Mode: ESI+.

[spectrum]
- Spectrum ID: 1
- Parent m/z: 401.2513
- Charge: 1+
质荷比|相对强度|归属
93.0700|100.00|C7H9+
121.1005|65.14|C9H13+
167.1068|48.93|C10H15O2+
125.0596|31.08|C7H9O2+
111.0801|30.49|C7H11O+
157.0861|30.10|C8H13O3+
199.1318|29.69|C11H19O3+
143.0708|28.66|C7H11O3+
181.1219|20.87|C11H17O2+
91.0529|19.02|C7H7+
149.0951|15.66|C10H13O+
97.0658|13.57|C6H9O+
126.0624|8.86|
105.0435|8.29|
79.0532|7.55|C6H7+
185.1170|7.03|C10H17O3+
139.1122|6.87|C9H15O+
83.0850|6.69|C6H11+
94.0727|5.80|
203.1306|5.70|
168.1122|5.67|
122.1073|4.77|
-> C21H37O7+; most likely C21H36O7 as [M+H]+. No structure assigned. Elutes at 3.4 min.
Ranked candidates for C21H36O7 [M+H]+: 8% homononactyl nonactate, CCC(CC1CCC(C(C)C(=O)O)O1)OC(=O)C(C)C1CCC(CC(C)O)O1 | 6% Bonactin, CCC(O)CC1CCC(C(C)C(=O)OC(C)CC2CCC(C(C)C(=O)O)O2)O1 | 5% COC(=O)C(C)C1CCC(CC(C)OC(=O)C(C)C2CCC(CC(C)O)O2)O1 (in silico) | 3% Feigrisolide C, CCC(O)CC1CCC(O)C(C)C(=O)OC(C)CC2CCC(O2)C(C)C(=O)O1 | 78% other

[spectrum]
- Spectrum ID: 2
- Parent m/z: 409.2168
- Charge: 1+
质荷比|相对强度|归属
409.2203|100.00|C20H34NaO7+ precursor
225.1096|22.83|
226.1123|2.45|
207.0971|2.11|C10H16NaO3+
-> C20H34NaO7+; most likely C20H34O7 as [M+Na]+. No structure assigned. Likely class: Carboxylic acids and derivatives. Elutes at 3.0 min.
Ranked candidates for C20H34O7 [M+Na]+: 21% CC(O)CC1CCC(C(C)C(=O)OC(C)CC2CCC(C(C)C(=O)O)O2)O1 | 79% other

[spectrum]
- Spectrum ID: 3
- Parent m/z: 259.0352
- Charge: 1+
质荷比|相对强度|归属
213.0294|100.00|C10H10ClO3+ (loss of CH2O2)
241.0255|59.33|C11H10ClO4+ (loss of H2O)
198.0059|29.22|
178.0612|22.27|
163.0408|13.01|C9H7O3+ (loss of C2H5ClO2)
177.0529|9.12|C10H9O3+ (loss of CH3ClO2)
149.0593|9.05|C9H9O2+ (loss of C2H3ClO3)
170.0122|8.84|
259.0388|8.13|C11H12ClO5+ precursor
154.9884|7.53|C7H4ClO2+ (loss of C4H8O3)
147.0403|7.50|
199.0130|7.50|
107.0491|6.99|C7H7O+ (loss of C4H5ClO4)
125.0163|6.62|C7H6Cl+ (loss of C4H6O5)
162.0295|5.85|
152.0053|5.83|
171.0266|5.58|
214.0313|5.51|
99.0002|5.17|C5H4Cl+ (loss of C6H8O5)
185.0415|5.02|
167.0222|4.57|
91.0505|4.40|
-> C11H12ClO5+; most likely C11H11ClO5 as [M+H]+. No structure assigned. Elutes at 2.8 min.
Ranked candidates for C11H11ClO5 [M+H]+: 28% COc1cc2c(c(O)c1Cl)C(=O)OC(C)C2O | 10% 5-chloro-4-hydroxy-6-methoxymellein, COc1cc(O)c2c(c1Cl)C(O)C(C)OC2=O | 3% COc1cc(O)c(Cl)c2c1C(=O)OC(C)C2O (in silico) | 59% other

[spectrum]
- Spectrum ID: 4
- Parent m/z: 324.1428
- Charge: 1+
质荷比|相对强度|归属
167.0332|100.00|C8H7O4+ (loss of C8H15NO2)
195.0301|30.64|C9H7O5+ (loss of C7H15NO)
99.0804|23.68|C6H11O+
121.0309|22.99|
149.0213|22.13|
81.0703|14.38|C6H9+
247.0694|11.21|
79.0556|10.64|C6H7+
163.2098|9.00|
201.1152|8.68|
93.0315|8.39|
143.0110|7.66|
186.1091|7.66|
168.0361|7.37|
181.0486|7.34|C9H9O4+ (loss of C7H13NO2)
205.0392|6.88|
188.0115|6.40|
168.9899|6.23|
243.1027|5.62|C15H15O3+ (loss of CH7NO3)
261.1209|5.62|
311.0970|5.26|
288.1218|4.40|C16H18NO4+ (loss of 2 H2O)
-> [IIN-based: Match], CC1CCCC2OC2C(=O)c2c(O)cc(O)cc2CC(=O)O1; C16H18O6, [M+NH4]+. No standard was run. Elutes at 2.6 min.
Ranked candidates for C16H18O6 [M+NH4]+: 100% [IIN-based: Match], CC1CCCC2OC2C(=O)c2c(O)cc(O)cc2CC(=O)O1 | 0% other

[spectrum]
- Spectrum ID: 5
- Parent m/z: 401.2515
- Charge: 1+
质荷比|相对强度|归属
93.0695|100.00|C7H9+
121.1016|72.80|C9H13+
167.1073|62.11|C10H15O2+
143.0705|43.02|C7H11O3+
181.1224|41.43|C11H17O2+
125.0582|39.21|C7H9O2+
157.0857|30.69|C8H13O3+
185.1196|24.99|
111.0807|21.33|C7H11O+
199.1298|17.94|
149.1012|16.02|
83.0855|15.89|C6H11+
133.0729|15.75|
133.0598|14.01|
105.0706|13.34|C8H9+
107.0840|12.60|C8H11+
91.0560|12.32|C7H7+
195.0999|9.25|C11H15O3+
97.0713|9.09|
135.0809|8.11|C9H11O+
217.1344|8.07|
157.0644|7.91|C11H9O+
-> C21H37O7+; most likely C21H36O7 as [M+H]+. No structure assigned. Elutes at 3.4 min.
Ranked candidates for C21H36O7 [M+H]+: 8% homononactyl nonactate, CCC(CC1CCC(C(C)C(=O)O)O1)OC(=O)C(C)C1CCC(CC(C)O)O1 | 6% Bonactin, CCC(O)CC1CCC(C(C)C(=O)OC(C)CC2CCC(C(C)C(=O)O)O2)O1 | 5% COC(=O)C(C)C1CCC(CC(C)OC(=O)C(C)C2CCC(CC(C)O)O2)O1 (in silico) | 3% Feigrisolide C, CCC(O)CC1CCC(O)C(C)C(=O)OC(C)CC2CCC(O2)C(C)C(=O)O1 | 78% other

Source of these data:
Mass spectrometer: Maxis II HD Bruker q-TOF
Preparation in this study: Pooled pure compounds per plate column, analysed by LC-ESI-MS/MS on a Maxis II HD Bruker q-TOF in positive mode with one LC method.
Run details: run type: standard; material: (Z)-2-octylpent-2-enedioic acid
Data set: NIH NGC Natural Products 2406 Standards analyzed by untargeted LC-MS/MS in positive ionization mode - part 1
